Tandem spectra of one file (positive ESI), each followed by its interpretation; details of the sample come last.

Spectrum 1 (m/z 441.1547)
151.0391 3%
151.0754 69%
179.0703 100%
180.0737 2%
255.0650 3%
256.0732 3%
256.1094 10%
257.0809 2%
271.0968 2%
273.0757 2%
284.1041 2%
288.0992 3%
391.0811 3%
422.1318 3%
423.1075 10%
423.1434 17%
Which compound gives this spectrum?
Main product ions: 423.1434 C24H23O7+, 179.0703 C10H11O3+, 151.0754 C9H11O2+. Formula only (level 4): ion C24H25O8+; adduct uncertain. Retention 35.0 min.

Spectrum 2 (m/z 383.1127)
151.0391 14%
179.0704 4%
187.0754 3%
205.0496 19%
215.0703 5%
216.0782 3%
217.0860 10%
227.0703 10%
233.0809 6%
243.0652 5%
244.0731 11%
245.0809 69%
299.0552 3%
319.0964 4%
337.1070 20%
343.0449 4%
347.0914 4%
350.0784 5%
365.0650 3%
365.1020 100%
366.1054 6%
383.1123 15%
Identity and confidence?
Assigned ions: 365.1020 C21H17O6+, 337.1070 C20H17O5+, 245.0809 C14H13O4+. Composition C21H19O7+; not identified further. Confidence 1.00. Retention 35.0 min.

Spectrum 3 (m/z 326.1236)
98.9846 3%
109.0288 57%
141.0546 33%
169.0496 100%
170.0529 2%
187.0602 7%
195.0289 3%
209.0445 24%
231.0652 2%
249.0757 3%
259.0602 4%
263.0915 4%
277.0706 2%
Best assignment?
Assigned ions: 209.0445 C10H9O5+, 169.0496 C8H9O4+, 141.0546 C7H9O3+, 109.0288 C6H5O2+. Composition C15H20NO7+; not identified further. Confidence 1.00. Retention 35.1 min.

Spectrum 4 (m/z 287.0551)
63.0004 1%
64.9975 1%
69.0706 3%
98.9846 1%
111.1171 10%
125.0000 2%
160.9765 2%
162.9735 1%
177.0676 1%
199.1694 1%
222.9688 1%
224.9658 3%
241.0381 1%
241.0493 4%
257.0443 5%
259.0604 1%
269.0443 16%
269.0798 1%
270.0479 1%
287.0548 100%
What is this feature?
Fragment formulas: 269.0443 C15H9O5+, 257.0443 C14H9O5+, 241.0493 C14H9O4+. Composition C15H11O6+; not identified further. Confidence 0.99. Retention 35.1 min.

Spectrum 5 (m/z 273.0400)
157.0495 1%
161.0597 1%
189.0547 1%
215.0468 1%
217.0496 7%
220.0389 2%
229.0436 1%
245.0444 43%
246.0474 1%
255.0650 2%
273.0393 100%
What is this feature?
Composition C14H9O6+; not identified further. May be an in-source fragment. Confidence 0.93. Retention 35.2 min.

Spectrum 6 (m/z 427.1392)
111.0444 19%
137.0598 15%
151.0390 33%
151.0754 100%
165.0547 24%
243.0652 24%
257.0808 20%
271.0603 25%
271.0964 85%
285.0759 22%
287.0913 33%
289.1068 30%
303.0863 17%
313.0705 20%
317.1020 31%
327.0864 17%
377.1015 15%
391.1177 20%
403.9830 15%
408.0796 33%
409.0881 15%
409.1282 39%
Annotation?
Main product ions: 271.0964 C16H15O4+, 151.0754 C9H11O2+. Composition C23H23O8+; not identified further. Confidence 1.00. Retention 35.2 min.

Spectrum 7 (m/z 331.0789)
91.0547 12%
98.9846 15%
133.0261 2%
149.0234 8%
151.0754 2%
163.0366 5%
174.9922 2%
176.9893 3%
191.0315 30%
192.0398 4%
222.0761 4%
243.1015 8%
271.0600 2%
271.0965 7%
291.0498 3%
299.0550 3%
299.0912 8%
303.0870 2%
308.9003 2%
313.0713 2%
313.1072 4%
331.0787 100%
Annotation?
Peaks explained: 191.0315 C8H8NaO4+, 163.0366 C7H8NaO3+, 149.0234 C8H5O3+, 91.0547 C7H7+. C15H16NaO7+; most likely C15H16O7 as [M+Na]+. No structure assigned. Confidence 0.97. Retention 35.3 min.

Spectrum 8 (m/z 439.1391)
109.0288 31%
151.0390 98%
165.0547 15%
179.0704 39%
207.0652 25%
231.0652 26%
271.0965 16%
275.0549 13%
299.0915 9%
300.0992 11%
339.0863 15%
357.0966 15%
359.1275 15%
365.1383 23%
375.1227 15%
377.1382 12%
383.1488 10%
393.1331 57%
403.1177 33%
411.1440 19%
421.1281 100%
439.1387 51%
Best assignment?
Assigned ions: 421.1281 C24H21O7+, 403.1177 C24H19O6+, 393.1331 C23H21O6+, 179.0704 C10H11O3+, 151.0390 C8H7O3+, 109.0288 C6H5O2+. Composition C24H23O8+; not identified further. Confidence 1.00. Retention 35.3 min.

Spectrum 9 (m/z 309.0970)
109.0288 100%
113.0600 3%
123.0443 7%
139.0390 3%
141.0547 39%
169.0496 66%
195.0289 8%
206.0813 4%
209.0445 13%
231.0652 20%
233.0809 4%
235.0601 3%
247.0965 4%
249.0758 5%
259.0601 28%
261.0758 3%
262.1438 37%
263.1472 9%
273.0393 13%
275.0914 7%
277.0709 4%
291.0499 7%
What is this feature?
Fragments: 169.0496 C8H9O4+, 141.0547 C7H9O3+, 109.0288 C6H5O2+. Composition C15H17O7+; not identified further. Confidence 1.00. Retention 35.3 min.

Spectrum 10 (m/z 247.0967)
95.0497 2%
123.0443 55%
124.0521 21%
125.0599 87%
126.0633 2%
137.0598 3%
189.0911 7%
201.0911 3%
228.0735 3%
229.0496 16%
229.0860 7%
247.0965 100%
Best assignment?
Assigned ions: 125.0599 C7H9O2+, 123.0443 C7H7O2+. C14H15O4+; most likely C14H14O4 as [M+H]+. No structure assigned. Class: Benzene and substituted derivatives. Confidence 0.99. Retention 35.4 min.

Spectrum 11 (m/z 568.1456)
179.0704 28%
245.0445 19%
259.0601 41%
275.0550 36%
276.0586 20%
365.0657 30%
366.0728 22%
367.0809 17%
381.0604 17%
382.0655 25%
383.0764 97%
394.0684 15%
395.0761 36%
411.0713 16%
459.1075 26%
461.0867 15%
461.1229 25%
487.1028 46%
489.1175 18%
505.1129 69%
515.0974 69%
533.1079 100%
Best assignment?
Main product ions: 533.1079 C28H21O11+, 515.0974 C28H19O10+, 505.1129 C27H21O10+, 383.0764 C20H15O8+. C28H26NO12+; most likely C28H22O12 as [M+NH4]+. No structure assigned. Confidence 0.98. Retention 35.4 min.

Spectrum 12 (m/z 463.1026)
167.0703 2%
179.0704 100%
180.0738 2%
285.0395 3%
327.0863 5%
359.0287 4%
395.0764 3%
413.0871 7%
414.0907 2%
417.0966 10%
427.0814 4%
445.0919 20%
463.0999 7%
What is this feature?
Peaks explained: 445.0919 C25H17O8+, 417.0966 C24H17O7+, 179.0704 C10H11O3+. Best ion formula, uncertain: C25H19O9+. Confidence 0.66. Retention 35.5 min.

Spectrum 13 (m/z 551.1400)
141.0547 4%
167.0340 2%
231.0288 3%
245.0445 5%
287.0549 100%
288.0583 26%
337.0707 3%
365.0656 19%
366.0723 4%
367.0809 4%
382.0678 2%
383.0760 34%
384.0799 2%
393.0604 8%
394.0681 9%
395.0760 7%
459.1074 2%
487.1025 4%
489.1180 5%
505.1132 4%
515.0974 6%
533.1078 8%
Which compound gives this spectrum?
Fragments: 383.0760 C20H15O8+, 287.0549 C15H11O6+, 245.0445 C13H9O5+, 141.0547 C7H9O3+. C25H27O14+; most likely C25H26O14 as [M+H]+. No structure assigned. Class: Flavonoids. Confidence 0.96. Retention 35.7 min.

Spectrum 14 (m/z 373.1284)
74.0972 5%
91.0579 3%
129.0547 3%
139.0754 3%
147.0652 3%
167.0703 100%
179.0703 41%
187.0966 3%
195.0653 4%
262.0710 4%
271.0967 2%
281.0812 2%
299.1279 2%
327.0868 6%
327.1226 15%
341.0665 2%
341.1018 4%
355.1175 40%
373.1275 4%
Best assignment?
Peaks explained: 179.0703 C10H11O3+, 167.0703 C9H11O3+. C20H21O7+; most likely C20H20O7 as [M+H]+. No structure assigned. Confidence 0.95. Retention 35.7 min.

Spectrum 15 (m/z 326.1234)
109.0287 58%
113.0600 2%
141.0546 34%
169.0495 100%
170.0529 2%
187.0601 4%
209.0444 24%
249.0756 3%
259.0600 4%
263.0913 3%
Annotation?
Fragments: 209.0444 C10H9O5+, 169.0495 C8H9O4+, 141.0546 C7H9O3+, 109.0287 C6H5O2+. Composition C15H20NO7+; not identified further. Confidence 1.00. Retention 35.9 min.

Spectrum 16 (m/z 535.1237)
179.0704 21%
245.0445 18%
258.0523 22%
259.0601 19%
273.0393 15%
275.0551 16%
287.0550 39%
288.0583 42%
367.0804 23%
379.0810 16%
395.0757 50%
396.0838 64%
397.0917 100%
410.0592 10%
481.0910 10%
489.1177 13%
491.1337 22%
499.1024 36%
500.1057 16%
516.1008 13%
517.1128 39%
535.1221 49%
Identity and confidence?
Fragments: 517.1128 C28H21O10+, 397.0917 C21H17O8+, 395.0757 C21H15O8+. C28H23O11+; most likely C28H22O11 as [M+H]+. No structure assigned. Confidence 0.97. Retention 35.9 min.

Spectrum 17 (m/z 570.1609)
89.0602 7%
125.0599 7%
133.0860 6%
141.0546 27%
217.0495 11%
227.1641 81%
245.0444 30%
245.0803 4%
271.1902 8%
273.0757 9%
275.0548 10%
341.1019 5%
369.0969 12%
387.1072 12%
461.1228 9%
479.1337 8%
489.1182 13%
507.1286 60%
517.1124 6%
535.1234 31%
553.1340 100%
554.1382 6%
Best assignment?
Assigned ions: 553.1340 C28H25O12+, 507.1286 C27H23O10+. C28H28NO12+; most likely C28H24O12 as [M+NH4]+. No structure assigned. Confidence 0.98. Retention 36.0 min.

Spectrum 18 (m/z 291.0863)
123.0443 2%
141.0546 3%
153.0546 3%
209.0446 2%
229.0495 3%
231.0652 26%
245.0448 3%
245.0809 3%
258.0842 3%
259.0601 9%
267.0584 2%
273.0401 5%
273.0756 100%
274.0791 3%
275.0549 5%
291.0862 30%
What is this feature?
Assigned ions: 273.0756 C15H13O5+, 259.0601 C14H11O5+, 231.0652 C13H11O4+. C15H15O6+; most likely C15H14O6 as [M+H]+. No structure assigned. Confidence 0.95. Retention 36.0 min.

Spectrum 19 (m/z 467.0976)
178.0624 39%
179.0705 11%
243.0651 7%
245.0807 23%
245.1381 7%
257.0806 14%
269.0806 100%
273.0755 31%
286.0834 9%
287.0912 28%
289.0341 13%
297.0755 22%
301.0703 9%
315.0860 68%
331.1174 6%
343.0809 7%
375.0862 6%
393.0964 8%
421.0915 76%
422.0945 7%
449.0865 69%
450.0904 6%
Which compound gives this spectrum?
Main product ions: 449.0865 C24H17O9+, 421.0915 C23H17O8+, 269.0806 C16H13O4+. Composition C24H19O10+; not identified further. Confidence 0.97. Retention 36.0 min.

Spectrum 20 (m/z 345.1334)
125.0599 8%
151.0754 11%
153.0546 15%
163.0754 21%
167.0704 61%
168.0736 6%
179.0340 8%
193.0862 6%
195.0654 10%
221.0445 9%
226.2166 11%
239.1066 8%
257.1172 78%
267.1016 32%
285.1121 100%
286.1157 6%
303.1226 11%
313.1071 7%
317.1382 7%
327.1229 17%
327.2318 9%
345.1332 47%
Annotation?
Fragment formulas: 285.1121 C17H17O4+, 267.1016 C17H15O3+, 257.1172 C16H17O3+, 167.0704 C9H11O3+. Composition C19H21O6+; not identified further. Confidence 1.00. Retention 36.5 min.

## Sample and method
Organism: Aspergillus nidulans
MS platform: Q Exactive
Preparation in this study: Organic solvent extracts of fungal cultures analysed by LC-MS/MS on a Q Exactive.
Run details: strain: FGSC A4; genotype: rpdA knockdown; extract: organic solvent extract
Dataset: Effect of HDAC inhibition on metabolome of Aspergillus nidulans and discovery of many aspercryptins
Keywords: HDAC inhibition, natural products, Secondary Metabolites, aspercryptin, fellutamide
